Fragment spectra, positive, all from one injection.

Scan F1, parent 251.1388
  60.0452, 2 = C2H6NO+
  70.0659, 6 = C4H8N+
  72.0816, 4 = C4H10N+
  74.0608, 4 = C3H8NO+
  84.0452, 3 = C4H6NO+
  84.0815, 4 = C5H10N+
  86.0973, 3 = C5H12N+
  87.0448, 7 = C4H7O2+
  88.0762, 2 = C4H10NO+
  96.0453, 3 = C5H6NO+
  110.0717, 5
  120.0812, 4 = C8H10N+
  123.0923, 3 = C7H11N2+
  136.0761, 3 = C8H10NO+
  138.0551, 3 = C7H8NO2+
  148.1122, 2 = C10H14N+
  152.0707, 3 = C8H10NO2+
  156.0773, 6
  164.0710, 11 = C9H10NO2+
  178.0866, 2 = C10H12NO2+
  191.0830, 3 = C10H11N2O2+
  191.1543, 2
  192.1022, 2 = C11H14NO2+
  205.0968, 3
  206.0808, 4
  206.1154, 2
  209.0923, 2 = C10H13N2O3+
  221.0927, 3 = C11H13N2O3+
  221.1296, 3 = C12H17N2O2+
  233.0433, 3
  233.0944, 4
  233.1281, 5
  234.0762, 4
  234.1131, 8 = C13H16NO3+
  235.1198, 3
  251.1392, 100 = C13H19N2O3+ precursor
ID: Ion formula C13H19N2O3+; adduct and structure open. It comes off at 6.3 min.

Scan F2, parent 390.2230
  69.0343, 2
  70.0659, 9 = C4H8N+
  72.0816, 8 = C4H10N+
  81.0342, 4 = C5H5O+
  84.0451, 5 = C4H6NO+
  84.0812, 2
  86.0972, 15 = C5H12N+
  96.0451, 4
  102.0556, 2
  109.0289, 3
  110.0717, 3
  111.0446, 4 = C6H7O2+
  116.0712, 7 = C5H10NO2+
  130.0867, 6 = C6H12NO2+
  132.1022, 3
  144.1024, 100 = C7H14NO2+
  160.0974, 12 = C7H14NO3+
  164.1073, 3
  174.1130, 6 = C8H16NO3+
  177.0549, 3
  201.1236, 4 = C9H17N2O3+
  210.1130, 3
  219.1338, 2
  229.1552, 6 = C11H21N2O3+
  230.1396, 16 = C11H20NO4+
  243.1712, 12 = C12H23N2O3+
  248.1501, 3
  256.1299, 4 = C11H18N3O4+
  301.1195, 13
  307.1664, 31 = C16H23N2O4+
  337.1766, 3
  355.1872, 22 = C17H27N2O6+
  372.1566, 2
  373.2050, 2
  390.2261, 3 = C17H32N3O7+ precursor
ID: Ion formula C17H32N3O7+; adduct and structure open. It comes off at 6.3 min.

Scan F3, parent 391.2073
  70.0659, 8 = C4H8N+
  72.0816, 3
  81.0342, 4
  86.0971, 11 = C5H12N+
  96.0451, 2
  116.0711, 19 = C5H10NO2+
  120.0813, 4
  128.0710, 4 = C6H10NO2+
  144.1023, 10 = C7H14NO2+
  145.1059, 6
  150.0562, 3
  164.1074, 7 = C10H14NO+
  194.0821, 3
  194.1182, 4
  201.1243, 3
  210.1117, 4
  212.1285, 6 = C11H18NO3+
  213.1395, 2
  229.0981, 4
  229.1554, 17 = C11H21N2O3+
  230.1393, 54 = C11H20NO4+
  241.1564, 4 = C12H21N2O3+
  242.1037, 5 = C11H16NO5+
  248.1499, 10 = C11H22NO5+
  249.1602, 5 = C14H21N2O2+
  259.1444, 2
  301.1193, 33
  302.1226, 3
  307.1661, 100 = C16H23N2O4+
  308.1702, 3
  325.1394, 5
  337.1767, 10 = C17H25N2O5+
  355.1870, 68 = C17H27N2O6+
  356.1920, 2
  373.1489, 3
  373.1959, 8
ID: Likely formula C17H30N2O8 ([M+H]+, ion C17H31N2O8+). Class: Carboxylic acids and derivatives. It comes off at 6.3 min.
Ranked candidates for C17H30N2O8 [M+H]+: CC(C)CC(NCC(=O)C(O)C(O)C(O)CO)C(=O)N1CCCC1C(=O)O (in silico), p=0.15; other, p=0.85

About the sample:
Source given for the study: cereal vinegar sediment (food)
MS platform: Q Exactive HF-X
Study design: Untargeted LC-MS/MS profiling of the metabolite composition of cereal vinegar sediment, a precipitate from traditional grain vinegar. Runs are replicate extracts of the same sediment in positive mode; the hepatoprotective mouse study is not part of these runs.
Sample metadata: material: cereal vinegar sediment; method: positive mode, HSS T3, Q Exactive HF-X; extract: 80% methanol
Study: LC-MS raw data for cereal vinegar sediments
Keywords: cereal vinegar sediment, LC-MS
